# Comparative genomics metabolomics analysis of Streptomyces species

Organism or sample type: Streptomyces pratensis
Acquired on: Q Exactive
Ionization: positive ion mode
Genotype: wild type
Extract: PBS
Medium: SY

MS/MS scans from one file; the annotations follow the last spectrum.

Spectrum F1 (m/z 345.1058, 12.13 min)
70.0657(59) C4H8N+
79.0548(80) C6H7+
81.0704(160) C6H9+
86.0971(325) C5H12N+
91.0548(65) C7H7+
93.0699(58) C7H9+
95.0861(137) C7H11+
96.9957(54)
97.1017(71) C7H13+
105.0704(99) C8H9+
107.0859(81) C8H11+
109.1015(98) C8H13+
119.0859(100) C9H11+
121.1014(65) C9H13+
123.0420(98) C5H8NaO2+
131.0856(74) C10H11+
135.0804(66) C9H11O+
137.0579(50) C6H10NaO2+
145.1020(44) C11H13+
147.1174(42) C11H15+
159.1172(55) C12H15+
160.0347(48)
180.0267(426) C6H7NNaO4+
188.0685(520) C9H11NNaO2+
197.0774(46) C5H13N2O6+
197.0935(56)
198.0375(544) C6H9NNaO5+
198.0954(64)
201.1273(42) C14H17O+
231.0763(58) C12H11N2O3+
271.1159(41)
273.1178(185)
299.1591(68)
303.0963(63) C13H16N2NaO5+ (loss of C2H2O)
327.2357(52)
345.1058(999) C15H18N2NaO6+ precursor
Spectrum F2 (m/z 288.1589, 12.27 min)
79.0548(43) C6H7+
86.0970(94) C5H12N+
91.0549(66) C7H7+
95.0499(25)
95.0860(45) C7H11+
103.0545(68) C8H7+
105.0338(37) C7H5O+
105.0704(87) C8H9+
106.0656(37) C7H8N+
107.0497(35) C7H7O+
107.0857(36) C8H11+
110.0607(21)
116.0710(21)
120.0812(65) C8H10N+
123.0808(22)
128.0342(22)
129.0703(25)
130.0654(243) C9H8N+
131.0494(43) C9H7O+
132.0814(24)
140.1074(48) C8H14NO+
141.0704(69) C11H9+
146.0599(35) C9H8NO+
150.0916(22)
176.0720(29)
197.1326(21)
213.1274(39) C15H17O+ (loss of C2H5NO2)
214.1600(30)
224.1439(136) C16H18N+ (loss of CH2O2 + H2O)
225.1275(63) C16H17O+ (loss of CH5NO2)
226.1588(35) C16H20N+ (loss of CH2O3)
228.1416(29)
242.0825(22)
242.1541(862) C16H20NO+ (loss of CH2O2)
270.1867(26)
288.1598(999) C17H22NO3+ precursor
Spectrum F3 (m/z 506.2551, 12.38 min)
86.0969(22)
127.0731(29)
139.0241(87) C3H7O6+
152.0317(45) C5H7NNaO3+
175.1093(72) C10H16NaO+
177.0887(82) C9H14NaO2+
184.0040(34)
191.1043(163) C10H16NaO2+
192.1119(50)
201.0070(35)
327.2284(76)
329.2451(425) C20H34NaO2+
345.2396(70) C20H34NaO3+
359.2011(47) C20H32NaO2S+
377.2121(999) C20H34NaO3S+
488.3061(25)
506.2504(48) C25H41NNaO6S+ precursor
Spectrum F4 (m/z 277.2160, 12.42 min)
71.0862(244) C5H11+
79.0548(542) C6H7+
81.0341(40) C5H5O+
81.0704(524) C6H9+
83.0497(55) C5H7O+
83.0861(90) C6H11+
91.0547(253) C7H7+
93.0703(915) C7H9+
95.0496(103) C6H7O+
95.0860(388) C7H11+
97.0652(65) C6H9O+
97.1015(42) C7H13+
99.0808(180) C6H11O+
105.0702(188) C8H9+
107.0494(46) C7H7O+
107.0859(618) C8H11+
109.1015(128) C8H13+
117.0701(45) C9H9+
119.0857(155) C9H11+
121.1013(532) C9H13+
131.0855(68) C10H11+
133.1012(124) C10H13+
135.1168(704) C10H15+
145.1013(63) C11H13+
147.1169(88) C11H15+
149.1324(215) C11H17+
151.1117(119) C10H15O+
159.1168(46) C12H15+
161.1323(119) C12H17+
163.1117(50) C11H15O+
163.1481(46) C12H19+
167.1068(39) C10H15O2+
179.1429(431) C12H19O+ (loss of C6H10O)
221.1535(57) C14H21O2+ (loss of C4H8)
259.2055(63) C18H27O+ (loss of H2O)
277.2160(999) C18H29O2+ precursor
Spectrum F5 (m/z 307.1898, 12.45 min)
71.0862(282) C5H11+
79.0549(484) C6H7+
81.0705(710) C6H9+
83.0497(228) C5H7O+
83.0862(227) C6H11+
85.0288(327) C4H5O2+
91.0547(432) C7H7+
93.0704(719) C7H9+
95.0498(272) C6H7O+
95.0860(999) C7H11+
97.0654(173) C6H9O+
97.1017(233) C7H13+
99.0809(259) C6H11O+
105.0703(363) C8H9+
107.0859(496) C8H11+
109.0653(175) C7H9O+
109.1016(387) C8H13+
119.0858(463) C9H11+
121.1013(414) C9H13+
123.0808(274) C8H11O+
125.0963(291) C8H13O+
133.1013(437) C10H13+
135.0805(163) C9H11O+
135.1169(283) C10H15+
137.0962(243) C9H13O+
147.1170(373) C11H15+
151.1119(200) C10H15O+
171.1173(174) C13H15+
175.1118(187) C12H15O+
175.1481(184) C13H19+
193.1224(367) C12H17O2+
263.2014(200) C17H27O2+ (loss of CO2)
273.1847(344)
277.2161(601)
291.1953(662)
291.2310(208)
Spectrum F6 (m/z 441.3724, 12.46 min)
81.0704(365) C6H9+
93.0703(289) C7H9+
95.0859(999) C7H11+
105.0702(228) C8H9+
107.0858(508) C8H11+
109.1015(507) C8H13+
111.0807(245) C7H11O+
119.0857(348) C9H11+
121.1013(455) C9H13+
123.1169(225) C9H15+
133.1012(330) C10H13+
135.1168(370) C10H15+
137.1324(95) C10H17+
139.1118(127) C9H15O+
145.1011(167) C11H13+
147.1168(244) C11H15+
149.1324(282) C11H17+
159.1167(197) C12H15+
161.1324(310) C12H17+
163.1480(261) C12H19+
173.1325(163) C13H17+
175.1481(226) C13H19+
177.1637(197) C13H21+
187.1480(143) C14H19+
189.1637(224) C14H21+
191.1792(93) C14H23+
195.1743(118) C13H23O+
201.1637(195) C15H21+
203.1793(305) C15H23+
215.1793(194) C16H23+
217.1949(145) C16H25+
219.1743(104) C15H23O+
229.1949(253) C17H25+
247.2054(132) C17H27O+
423.3618(333) C30H47O+ (loss of H2O)
441.3725(268) C30H49O2+ precursor
Spectrum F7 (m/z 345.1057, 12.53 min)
72.0816(28) C4H10N+
79.0549(29) C6H7+
81.0705(50) C6H9+
83.0861(21) C6H11+
84.0451(26) C4H6NO+
84.0815(22) C5H10N+
86.0971(167) C5H12N+
91.0548(36) C7H7+
93.0705(57) C7H9+
95.0861(48) C7H11+
99.0447(22) C5H7O2+
105.0702(39) C8H9+
107.0859(27) C8H11+
109.1017(27) C8H13+
119.0860(50) C9H11+
120.0811(27) C8H10N+
121.1015(36) C9H13+
123.0424(98) C5H8NaO2+
130.0500(22) C5H8NO3+
131.0866(19) C10H11+
137.0575(45) C6H10NaO2+
157.1011(20) C12H13+
158.0810(20) C7H12NO3+
169.0765(55) C11H9N2+
180.0269(306) C6H7NNaO4+
188.0684(378) C9H11NNaO2+
197.0788(36) C8H14NaO4+
198.0375(439) C6H9NNaO5+
217.1584(20)
229.0982(29) C13H13N2O2+
247.1085(20) C13H15N2O3+ (loss of C2H3NaO3)
271.1152(33)
273.1186(75)
303.0946(80)
327.2341(34)
345.1061(999) C15H18N2NaO6+ precursor
Spectrum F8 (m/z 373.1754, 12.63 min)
71.0863(93) C5H11+
81.0706(32)
86.0969(29)
99.0809(66) C6H11O+
130.0656(48) C9H8N+
156.0808(41) C11H10N+
158.0605(71) C10H8NO+
159.0917(45) C10H11N2+
160.0759(50) C10H10NO+
168.0807(89) C12H10N+
169.0760(999) C11H9N2+
180.0653(31)
181.0502(32)
183.0915(184) C12H11N2+
185.0711(59) C11H9N2O+
185.1075(82) C12H13N2+
186.0549(34)
188.0704(28)
192.0656(28)
201.1022(211) C12H13N2O+
202.0867(30)
203.0822(55) C11H11N2O2+
211.0865(81) C13H11N2O+
213.0654(114) C12H9N2O2+
229.0971(315) C13H13N2O2+
231.0769(147) C12H11N2O3+
242.0470(27)
247.1081(229) C13H15N2O3+
259.0710(85) C13H11N2O4+
281.1644(52) C18H21N2O+ (loss of C2H4O4)
283.1805(128) C18H23N2O+ (loss of C2H2O4)
289.0947(149) C15H15NO5+•
314.1943(41)
327.1698(146) C19H23N2O3+ (loss of CH2O2)
345.1806(803) C19H25N2O4+ (loss of CO)
373.1736(52) C20H25N2O5+ precursor
Spectrum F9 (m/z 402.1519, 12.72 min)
76.0222(142)
81.0704(72) C6H9+
83.0863(27) C6H11+
84.0451(53) C4H6NO+
86.0971(28) C5H12N+
88.0401(35) C3H6NO2+
91.0550(28) C7H7+
95.0863(46) C7H11+
97.1018(24) C7H13+
105.0705(31) C8H9+
109.1019(41) C8H13+
118.0323(132)
130.0506(80) C5H8NO3+
146.0270(152)
173.0580(40) C9H10NaO2+
213.0492(32)
221.1906(36)
222.0738(172) C9H13NNaO4+
224.0894(60) C9H15NNaO4+
245.0904(40) C10H15NO6+•
252.0833(24)
255.0593(29)
262.1063(36) C12H17NNaO4+
270.0773(26)
286.1063(35) C14H17NNaO4+
296.2053(40)
324.1066(56) C13H19NNaO7+ (loss of C6H6)
327.0970(31)
338.2156(23)
340.1529(124) C18H23NNaO4+ (loss of CH2O3)
340.1898(65)
356.1477(40) C18H23NNaO5+ (loss of CH2O2)
356.2245(28)
384.1046(66)
384.1867(25)
402.1532(999) C19H25NNaO7+ precursor
Spectrum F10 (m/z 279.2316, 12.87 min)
71.0862(297) C5H11+
79.0548(175) C6H7+
81.0704(999) C6H9+
83.0861(109) C6H11+
91.0547(87) C7H7+
93.0703(224) C7H9+
95.0860(796) C7H11+
97.0652(58) C6H9O+
97.1015(60) C7H13+
99.0808(230) C6H11O+
105.0702(81) C8H9+
107.0858(190) C8H11+
109.1014(341) C8H13+
119.0857(75) C9H11+
121.1013(186) C9H13+
123.1169(182) C9H15+
131.0855(70) C10H11+
133.1011(52) C10H13+
135.1168(180) C10H15+
137.1325(135) C10H17+
145.1012(61) C11H13+
147.1168(178) C11H15+
149.1324(77) C11H17+
151.1482(67) C11H19+
153.1273(72) C10H17O+
159.1168(51)
163.1118(56) C11H15O+
163.1481(76) C12H19+
165.1274(93) C11H17O+
173.1323(80)
183.1379(152) C11H19O2+ (loss of C7H12)
219.0568(506)
233.2262(65) C17H29+ (loss of CH2O2)
243.2107(90) C18H27+ (loss of 2 H2O)
261.2211(174) C18H29O+ (loss of H2O)
279.2315(718) C18H31O2+ precursor
Spectrum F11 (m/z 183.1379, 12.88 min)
71.0134(598) C3H3O2+
71.0498(42) C4H7O+
71.0861(28) C5H11+
72.9378(27)
79.0549(43) C6H7+
81.0341(64) C5H5O+
81.0705(171) C6H9+
83.0498(41) C5H7O+
83.0861(20)
85.0291(22)
85.0653(19)
90.9482(21)
93.0704(47) C7H9+ (loss of C4H10O2)
95.0495(41) C6H7O+ (loss of C5H12O)
95.0860(154) C7H11+ (loss of C4H8O2)
97.0653(30) C6H9O+ (loss of C5H10O)
97.1017(35) C7H13+ (loss of C4H6O2)
99.0445(160) C5H7O2+ (loss of C6H12)
105.0703(17)
109.0654(22)
111.0446(19)
113.0600(284) C6H9O2+ (loss of C5H10)
113.9640(138)
118.9676(126)
119.0857(18)
121.1012(22)
123.0806(49) C8H11O+ (loss of C3H8O)
127.0756(113) C7H11O2+ (loss of C4H8)
131.9743(97)
141.0911(17)
141.9585(19)
141.9834(39)
154.9904(16)
159.9690(33)
165.0911(18)
183.1380(999) C11H19O2+ precursor
Spectrum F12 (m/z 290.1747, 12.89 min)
71.0862(157) C5H11+
79.0549(28) C6H7+
91.0547(72) C7H7+
96.0448(33) C5H6NO+
97.0652(17)
99.0809(98) C6H11O+
103.0547(65) C8H7+
105.0703(90) C8H9+
107.0496(31) C7H7O+
117.0700(15)
120.0811(50) C8H10N+
129.0701(66) C10H9+
130.0652(22)
131.0493(32) C9H7O+
142.1227(31) C8H16NO+
144.0809(62) C10H10N+
146.0964(259) C10H12N+
152.1071(60) C9H14NO+
174.0914(27) C11H12NO+
192.1019(160) C11H14NO2+ (loss of C6H10O)
226.1589(66) C16H20N+ (loss of CH2O2 + H2O)
244.1696(604) C16H22NO+ (loss of CH2O2)
290.1750(999) C17H24NO3+ precursor
Spectrum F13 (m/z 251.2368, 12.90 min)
71.0497(31)
71.0862(149) C5H11+
73.0653(21)
79.0548(119) C6H7+
81.0705(531) C6H9+
83.0497(51) C5H7O+
83.0861(175) C6H11+
85.0654(47) C5H9O+
91.0546(49) C7H7+
93.0704(225) C7H9+
95.0498(24)
95.0860(839) C7H11+
97.0652(42) C6H9O+
97.1017(108) C7H13+
99.0808(35) C6H11O+
105.0700(36) C8H9+
107.0859(146) C8H11+
109.1016(351) C8H13+
111.1171(23)
121.1014(196) C9H13+
123.0809(24)
123.1171(76) C9H15+
135.1169(149) C10H15+
137.1324(23)
141.1275(92) C9H17O+
149.1324(46) C11H17+
151.1485(65) C11H19+
153.1274(148) C10H17O+ (loss of C7H14)
169.1587(772) C11H21O+ (loss of C6H10)
183.1746(24)
191.1805(48) C14H23+ (loss of C3H8O)
193.0836(154)
233.0797(22)
233.1902(30)
233.2265(62) C17H29+ (loss of H2O)
251.2368(999) C17H31O+ precursor
Spectrum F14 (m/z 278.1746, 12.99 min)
81.0705(10)
97.1016(38)
122.0273(11)
136.0393(11) C7H6NO2+
140.0342(404) C6H6NO3+
154.0499(119) C7H8NO3+
162.0550(10) C9H8NO2+
168.0654(34) C8H10NO3+
180.0656(11) C9H10NO3+ (loss of C7H14)
182.0811(47) C9H12NO3+ (loss of C7H12)
194.0814(12) C10H12NO3+ (loss of C6H12)
208.0967(63) C11H14NO3+ (loss of C5H10)
260.2019(12)
278.1749(999) C16H24NO3+ precursor
Spectrum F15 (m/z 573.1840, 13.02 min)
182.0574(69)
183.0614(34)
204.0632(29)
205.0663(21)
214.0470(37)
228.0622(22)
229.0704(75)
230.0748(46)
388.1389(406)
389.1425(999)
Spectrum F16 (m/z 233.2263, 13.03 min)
71.0860(24)
72.0813(24)
79.0549(352) C6H7+
81.0705(686) C6H9+
83.0862(81) C6H11+
91.0550(83) C7H7+
93.0704(536) C7H9+
95.0494(23)
95.0860(671) C7H11+
97.1015(40)
105.0703(53) C8H9+
107.0859(334) C8H11+
109.1015(239) C8H13+
119.0860(38)
121.1014(999) C9H13+
123.1169(84) C9H15+
131.0854(21)
133.1011(23)
135.1169(900) C10H15+ (loss of C7H14)
137.1324(107) C10H17+ (loss of C7H12)
145.1016(29)
149.1325(276) C11H17+ (loss of C6H12)
151.1481(133) C11H19+ (loss of C6H10)
163.1479(60) C12H19+ (loss of C5H10)
165.1642(34)
177.1641(46) C13H21+ (loss of C4H8)
191.1791(51) C14H23+ (loss of C3H6)
215.0454(96)
233.2262(875) C17H29+ precursor
Spectrum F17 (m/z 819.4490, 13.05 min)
81.0709(22) C6H9+
95.0861(24) C7H11+
119.0104(95) C5H4NaO2+
137.0218(51) C5H6NaO3+
161.1336(15) C12H17+
163.0007(27) C6H4NaO4+
181.0110(29) C6H6NaO5+
184.0739(17)
185.0417(92) C6H10NaO5+
203.0533(32) C6H12NaO6+
245.0654(21) C10H13O7+
269.0631(218) C10H14NaO7+
281.0619(100)
299.0729(139)
343.0624(127)
361.0742(239) C12H18NaO11+
366.8439(13)
379.0851(40) C12H20NaO12+
448.8459(14)
465.1502(13)
819.4485(999) C42H68NaO14+ precursor
Spectrum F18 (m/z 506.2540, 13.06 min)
72.9734(24)
91.0548(24)
95.0859(33)
97.0654(22)
109.1017(25)
127.0731(94) C5H12NaO2+
139.0243(117) C3H7O6+
152.0325(67) C5H7NNaO3+
157.0887(23)
175.1102(45) C10H16NaO+
176.1180(43)
184.0048(51) C5H7NNaO3S+
199.8277(20)
201.0072(50)
264.1291(24)
296.0775(28)
327.2303(84) C20H32NaO2+
329.2449(468) C20H34NaO2+
345.2394(114)
345.7896(21)
359.2031(38)
377.2121(999) C20H34NaO3S+
424.2917(21)
442.1539(30)
506.2536(49) C25H41NNaO6S+ precursor

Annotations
F1 (345.1058): C15H18N2NaO6+; most likely C15H18N2O6 as [M+Na]+. No structure assigned. Likely class: Carboxylic acids and derivatives.
Possible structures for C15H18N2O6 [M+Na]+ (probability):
- CC(=O)NC(CC(=O)O)C(=O)NC(Cc1ccccc1)C(=O)O (in silico) (0.11)
- CC(=O)NC(CC(=O)NC(Cc1ccccc1)C(=O)O)C(=O)O (in silico) (0.03)
- something else (0.86)
F2 (288.1589): C17H22NO3+; most likely C17H21NO3 as [M+H]+. No structure assigned.
F3 (506.2551): C25H41NNaO6S+; most likely C25H41NO6S as [M+Na]+. No structure assigned. Likely class: Prenol lipids. Estimated probability 0.97.
F4 (277.2160): The ion is C18H29O2+. Estimated probability 1.00.
F5 (307.1898): The ion is C18H27O4+. Estimated probability 0.96.
F6 (441.3724): The ion is C30H49O2+. Likely class: Prenol lipids.
F7 (345.1057): C15H18N2NaO6+; most likely C15H18N2O6 as [M+Na]+. No structure assigned. Likely class: Carboxylic acids and derivatives.
Possible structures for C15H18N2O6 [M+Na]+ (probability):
- CC(=O)NC(CC(=O)O)C(=O)NC(Cc1ccccc1)C(=O)O (in silico) (0.11)
- CC(=O)NC(CC(=O)NC(Cc1ccccc1)C(=O)O)C(=O)O (in silico) (0.03)
- something else (0.86)
F8 (373.1754): C20H25N2O5+; most likely C20H24N2O5 as [M+H]+. No structure assigned. Estimated probability 0.93.
F9 (402.1519): The ion is C19H25NNaO7+. This ion alone may not settle the call.
F10 (279.2316): The ion is C18H31O2+.
F11 (183.1379): C11H19O2+; most likely C11H18O2 as [M+H]+. No structure assigned.
Possible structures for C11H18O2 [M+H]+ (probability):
- 2-hexyl-2,3-dihydropyran-4-one, CCCCCCC1CC(=O)C=CO1 (0.14)
- something else (0.86)
F12 (290.1747): The ion is C17H24NO3+. Likely class: Carboxylic acids and derivatives. Estimated probability 1.00.
F13 (251.2368): The ion is C17H31O+.
F14 (278.1746): [M+H]+, C16H23NO3, CC1CC(C)C2c3c(ccn(O)c3=O)OC(C)C2(C)C1, 2-hydroxy-6,6a,8,10-tetramethyl-6,7,8,9,10,10a-hexahydroisochromeno[4,3-c]pyridin-1-one [level 2] Isomers are not excluded.
F15 (573.1840): Not annotated.
F16 (233.2263): The ion is C17H29+.
F17 (819.4490): C42H68NaO14+; most likely C42H68O14 as [M+Na]+. No structure assigned. Likely class: Prenol lipids. Estimated probability 0.99.
Possible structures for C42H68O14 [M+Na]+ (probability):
- Soyasaponin III, CC1(C)CC(O)C2(C)CCC3(C)C(=CCC4C5(C)CCC(OC6OC(C(=O)O)C(O)C(O)C6OC6OC(CO)C(O)C(O)C6O)C(C)(CO)C5CCC43C)C2C1 (0.47)
- CC1(C)CCC2(CO)C(O)CC3(C)C(=CCC4C5(C)CCC(OC6OC(C(=O)O)C(O)C(O)C6OC6OC(CO)C(O)C(O)C6O)C(C)(C)C5CCC43C)C2C1 (0.05)
- CC1(C)CCC2(C(=O)O)CCC3(C)C(CCC4C5(C)CCCC(C)(OC6OC(C(=O)O)C(O)C(O)C6OC6OC(CO)C(O)C(O)C6O)C5CCC43C)C2(C)C1 (0.04)
- something else (0.44)
F18 (506.2540): C25H41NNaO6S+; most likely C25H41NO6S as [M+Na]+. No structure assigned. Estimated probability 0.98.
